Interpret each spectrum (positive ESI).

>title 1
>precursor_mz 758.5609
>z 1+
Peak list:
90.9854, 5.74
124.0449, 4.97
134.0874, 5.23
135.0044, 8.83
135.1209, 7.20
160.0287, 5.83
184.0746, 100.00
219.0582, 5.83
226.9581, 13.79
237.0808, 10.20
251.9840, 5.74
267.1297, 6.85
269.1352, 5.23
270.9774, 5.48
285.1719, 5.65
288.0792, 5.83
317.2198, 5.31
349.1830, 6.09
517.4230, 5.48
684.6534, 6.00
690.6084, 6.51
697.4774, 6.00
Fragments are those of a phosphatidylcholine. Mass fits PC 34:2, C42H80NO8P, as [M+H]+. Retention time: 13.0 min.
Fragment ions: 517.4230 C33H57O4+ | 285.1719 C15H25O5+

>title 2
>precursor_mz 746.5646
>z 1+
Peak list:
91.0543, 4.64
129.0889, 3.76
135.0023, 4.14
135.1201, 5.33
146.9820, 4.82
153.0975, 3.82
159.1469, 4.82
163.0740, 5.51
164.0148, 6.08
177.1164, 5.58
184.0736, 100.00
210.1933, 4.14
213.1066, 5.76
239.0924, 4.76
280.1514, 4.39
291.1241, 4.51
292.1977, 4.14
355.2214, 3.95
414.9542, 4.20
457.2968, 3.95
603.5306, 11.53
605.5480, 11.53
Composition C41H81NO8P+; not identified further. Likely class: Glycerophospholipids. Estimated probability 0.98. Retention time: 9.6 min.
Fragment ions: 605.5480 C39H73O4+ | 291.1241 C16H19O5+ | 239.0924 C12H15O5+ | 91.0543 C7H7+

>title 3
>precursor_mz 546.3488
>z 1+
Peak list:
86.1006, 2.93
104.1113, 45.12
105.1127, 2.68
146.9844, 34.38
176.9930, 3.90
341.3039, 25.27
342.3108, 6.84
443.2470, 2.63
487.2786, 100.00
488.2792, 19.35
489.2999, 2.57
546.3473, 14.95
[M+Na]+ of LPC 18:0, C26H54NO7P; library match, given at the level the spectrum supports. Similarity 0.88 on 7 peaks. Retention time: 7.2 min.
Fragment ions: 487.2786 C23H45NaO7P+ (C3H9N lost) | 341.3039 C21H41O3+ | 176.9930 C3H7NaO5P+ | 146.9844 C4H4O4P+

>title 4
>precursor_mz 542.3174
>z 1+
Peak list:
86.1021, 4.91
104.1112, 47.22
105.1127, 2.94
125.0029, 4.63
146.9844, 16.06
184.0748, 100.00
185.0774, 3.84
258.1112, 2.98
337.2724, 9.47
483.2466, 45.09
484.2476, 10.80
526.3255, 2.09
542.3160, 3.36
Composition C26H50NNaO7P+; not identified further. Likely class: Glycerophospholipids. Estimated probability 0.97. Retention time: 6.4 min.
Fragment ions: 483.2466 C23H41NaO7P+ (C3H9N lost) | 146.9844 C4H4O4P+

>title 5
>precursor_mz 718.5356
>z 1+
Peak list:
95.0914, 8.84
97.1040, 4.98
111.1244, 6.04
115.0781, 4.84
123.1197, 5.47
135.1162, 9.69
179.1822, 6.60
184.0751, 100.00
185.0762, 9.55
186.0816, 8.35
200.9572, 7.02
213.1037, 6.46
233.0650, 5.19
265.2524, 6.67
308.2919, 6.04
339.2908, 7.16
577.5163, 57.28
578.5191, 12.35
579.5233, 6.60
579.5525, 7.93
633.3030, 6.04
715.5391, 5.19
Composition C39H77NO8P+; not identified further. Estimated probability 0.98. Retention time: 13.2 min.
Fragment ions: 577.5163 C37H69O4+ | 339.2908 C21H39O3+ | 265.2524 C18H33O+ | 135.1162 C10H15+

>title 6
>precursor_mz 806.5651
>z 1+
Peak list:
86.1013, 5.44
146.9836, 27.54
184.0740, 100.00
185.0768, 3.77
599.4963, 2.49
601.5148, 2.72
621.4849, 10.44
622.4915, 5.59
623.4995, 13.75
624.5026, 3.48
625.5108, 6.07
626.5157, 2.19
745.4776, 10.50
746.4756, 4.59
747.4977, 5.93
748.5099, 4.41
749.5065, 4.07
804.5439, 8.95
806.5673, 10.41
Likely formula C46H80NO8P ([M+H]+, ion C46H81NO8P+). Estimated probability 0.93. Retention time: 13.2 min.
Fragment ions: 806.5673 C46H81NO8P+ precursor | 747.4977 C43H72O8P+ (C3H9N lost) | 146.9836 C4H4O4P+

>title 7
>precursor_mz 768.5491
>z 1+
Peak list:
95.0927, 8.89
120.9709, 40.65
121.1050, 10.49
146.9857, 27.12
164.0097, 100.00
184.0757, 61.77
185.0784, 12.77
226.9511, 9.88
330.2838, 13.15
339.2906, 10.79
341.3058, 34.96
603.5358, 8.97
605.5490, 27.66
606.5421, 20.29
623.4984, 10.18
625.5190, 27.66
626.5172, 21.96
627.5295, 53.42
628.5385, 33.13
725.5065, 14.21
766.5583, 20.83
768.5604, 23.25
Composition C41H80NNaO8P+; not identified further. Likely class: Glycerophospholipids. Another ion of the same compound would help confirm this. Estimated probability 0.96. Retention time: 13.2 min.
Fragment ions: 725.5065 C39H75NaO8P+ (C2H5N lost) | 628.5385 C35H76NNaO4P+ | 627.5295 C39H72NaO4+ | 341.3058 C21H41O3+ | 339.2906 C21H39O3+

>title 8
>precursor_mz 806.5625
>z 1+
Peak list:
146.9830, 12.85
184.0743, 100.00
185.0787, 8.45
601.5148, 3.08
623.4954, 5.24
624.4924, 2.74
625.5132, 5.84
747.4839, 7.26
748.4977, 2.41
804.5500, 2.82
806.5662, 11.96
Likely formula C46H80NO8P ([M+H]+, ion C46H81NO8P+). Likely class: Glycerophospholipids. Estimated probability 0.94. Retention time: 9.3 min.

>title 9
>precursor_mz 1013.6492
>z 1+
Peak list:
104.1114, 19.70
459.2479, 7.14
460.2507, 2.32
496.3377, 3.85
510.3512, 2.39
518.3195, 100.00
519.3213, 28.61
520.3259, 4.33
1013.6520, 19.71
Composition C48H100N2NaO14P2+; not identified further. Estimated probability 0.99. Retention time: 6.6 min.

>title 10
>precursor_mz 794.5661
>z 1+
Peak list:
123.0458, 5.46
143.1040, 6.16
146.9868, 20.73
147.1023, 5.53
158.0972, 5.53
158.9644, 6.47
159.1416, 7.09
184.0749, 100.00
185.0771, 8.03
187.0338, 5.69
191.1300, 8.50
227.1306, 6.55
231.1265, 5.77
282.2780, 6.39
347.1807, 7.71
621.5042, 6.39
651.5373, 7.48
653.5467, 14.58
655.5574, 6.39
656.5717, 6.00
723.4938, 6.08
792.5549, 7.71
Composition C45H81NO8P+; not identified further. Likely class: Glycerophospholipids. Estimated probability 0.95. Retention time: 9.8 min.
Fragment ions: 723.4938 C41H72O8P+ (C4H9N lost) | 621.5042 C38H70O4P+ | 347.1807 C27H23+ | 282.2780 C18H36NO+ | 158.0972 C11H12N+ | 147.1023 C7H15O3+

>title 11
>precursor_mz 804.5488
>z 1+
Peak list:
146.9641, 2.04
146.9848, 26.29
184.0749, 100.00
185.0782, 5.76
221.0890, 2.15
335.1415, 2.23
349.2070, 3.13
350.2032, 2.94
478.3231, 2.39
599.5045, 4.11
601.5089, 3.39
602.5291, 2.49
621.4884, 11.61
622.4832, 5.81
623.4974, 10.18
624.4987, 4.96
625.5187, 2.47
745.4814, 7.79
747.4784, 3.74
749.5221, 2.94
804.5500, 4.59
Lipid PC 38:7 (C46H78NO8P, [M+H]+); chains and positions are not fixed. Estimated probability 0.91. Retention time: 8.3 min.
Fragment ions: 804.5500 C46H79NO8P+ precursor | 745.4814 C43H70O8P+ (C3H9N lost) | 599.5045 C39H67O4+ | 146.9848 C4H4O4P+

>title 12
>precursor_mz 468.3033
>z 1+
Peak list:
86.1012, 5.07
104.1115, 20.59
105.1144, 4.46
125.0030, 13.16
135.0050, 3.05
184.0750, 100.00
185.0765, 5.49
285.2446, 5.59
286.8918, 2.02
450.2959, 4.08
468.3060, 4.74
Composition C22H47NO7P+; not identified further. Likely class: Glycerophospholipids. Estimated probability 1.00. Retention time: 6.0 min.
Fragment ions: 468.3060 C22H47NO7P+ precursor | 450.2959 C22H45NO6P+ (H2O lost) | 285.2446 C17H33O3+

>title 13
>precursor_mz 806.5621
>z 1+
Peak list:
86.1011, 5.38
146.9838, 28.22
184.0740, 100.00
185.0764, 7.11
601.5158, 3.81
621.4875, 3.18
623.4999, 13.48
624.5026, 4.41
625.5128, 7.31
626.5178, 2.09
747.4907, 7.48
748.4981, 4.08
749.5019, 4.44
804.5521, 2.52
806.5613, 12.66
Likely formula C46H80NO8P ([M+H]+, ion C46H81NO8P+). Estimated probability 0.95. Retention time: 8.8 min.
Fragment ions: 806.5613 C46H81NO8P+ precursor | 748.4981 C42H71NO8P+ (C4H10 lost) | 146.9838 C4H4O4P+

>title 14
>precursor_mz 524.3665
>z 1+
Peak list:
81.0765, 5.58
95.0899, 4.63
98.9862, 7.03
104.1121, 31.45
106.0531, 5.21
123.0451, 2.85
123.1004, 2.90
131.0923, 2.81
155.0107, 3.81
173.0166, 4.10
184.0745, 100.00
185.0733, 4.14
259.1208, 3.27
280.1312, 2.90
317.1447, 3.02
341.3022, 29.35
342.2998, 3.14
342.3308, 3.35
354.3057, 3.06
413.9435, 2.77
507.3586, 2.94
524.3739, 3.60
Composition C26H55NO7P+; not identified further. Estimated probability 1.00. Retention time: 7.4 min.

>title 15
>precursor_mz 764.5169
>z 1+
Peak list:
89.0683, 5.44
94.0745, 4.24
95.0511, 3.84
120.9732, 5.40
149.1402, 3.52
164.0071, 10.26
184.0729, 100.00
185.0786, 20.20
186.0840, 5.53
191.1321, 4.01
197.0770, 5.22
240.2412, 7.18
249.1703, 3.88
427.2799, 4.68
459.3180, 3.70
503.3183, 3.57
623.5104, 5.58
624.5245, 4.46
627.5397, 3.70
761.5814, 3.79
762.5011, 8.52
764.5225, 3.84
Ion formula probably C43H75NO8P+. Estimated probability 0.89. Retention time: 9.9 min.

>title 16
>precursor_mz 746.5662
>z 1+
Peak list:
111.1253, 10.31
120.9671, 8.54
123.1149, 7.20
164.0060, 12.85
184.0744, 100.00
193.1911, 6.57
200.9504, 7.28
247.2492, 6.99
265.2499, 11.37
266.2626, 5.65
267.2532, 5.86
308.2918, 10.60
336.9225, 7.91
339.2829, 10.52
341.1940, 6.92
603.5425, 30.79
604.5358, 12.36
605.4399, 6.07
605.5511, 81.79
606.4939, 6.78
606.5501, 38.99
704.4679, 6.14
Composition C41H81NO8P+; not identified further. Estimated probability 1.00. Retention time: 13.1 min.
Fragment ions: 605.5511 C39H73O4+

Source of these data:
Source: Mus musculus
Mass spectrometer: maXis 4G
Treatment: glycocholic acid gavage
Material: esophagus
Extract: methanol-water (7:3)
Study: Bile acids gavage experiment
Keywords: bile acids, mice
